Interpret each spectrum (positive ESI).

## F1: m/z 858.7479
858.751 100 C54H100NO6+ (precursor)
563.502 19 C36H67O4+
601.518 15 C39H69O4+
561.486 13 C36H65O4+
549.483 13 C35H65O4+
547.479 9
599.499 8 C39H67O4+
575.508 8
573.490 7 C37H65O4+
559.460 6 C35H61NO4+•
793.549 6
587.507 6 C38H67O4+
841.714 5
763.514 4
585.475 4 C37H63NO4+•
841.738 3
339.288 3 C21H39O3+
537.482 3
573.463 3
763.484 2
337.277 2 C24H35N+•
599.531 2
Composition C54H100NO6+; not identified further. Likely class: Glycerolipids. Confidence 1.00. tR 10.2 min.

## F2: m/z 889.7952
889.789 100 C55H105N2O6+ (precursor)
601.515 21
575.499 20
577.518 18 C37H69O4+
59.062 7
603.527 3 C34H71N2O6+
589.513 3 C33H69N2O6+
886.939 1
857.740 1
857.761 1
Composition C55H105N2O6+; not identified further. This ion alone may not settle the call. Confidence 0.96. tR 10.4 min.

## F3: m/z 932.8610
932.854 100 C59H114NO6+ (precursor)
102.127 15
74.097 10
601.527 8
603.525 7 C38H69NO4+•
577.505 5 C36H67NO4+•
879.735 5
929.740 4
867.586 4
259.168 3 C17H23O2+
88.111 3
101.876 2
259.179 1
Composition C59H114NO6+; not identified further. Likely class: Glycerolipids. Confidence 1.00. tR 10.5 min.

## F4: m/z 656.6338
369.351 100 C27H45+
591.370 27
309.046 14
439.378 14
639.431 11
327.058 10
621.424 10
579.340 7
609.388 7
549.293 5
281.016 5
383.312 5
325.038 5
297.007 5
[M+NH4]+ of CE 17:0, C44H78O2 (rule-based lipid annotation). tR 11.3 min.

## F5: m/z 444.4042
185.116 100 C10H17O3+
427.376 81 C26H51O4+ (NH3 lost)
102.128 63
427.308 22
444.400 17 C26H54NO4+ (precursor)
315.252 16 C18H35O4+
297.238 15
139.111 14 C9H15O+
340.003 14
203.129 11
383.988 8
88.113 7
384.178 6
121.103 5
Composition C26H54NO4+; not identified further. Likely class: Fatty Acyls. Confidence 1.00. tR 17.7 min.

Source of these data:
Sample metadata: run type: pooled QC
Dataset: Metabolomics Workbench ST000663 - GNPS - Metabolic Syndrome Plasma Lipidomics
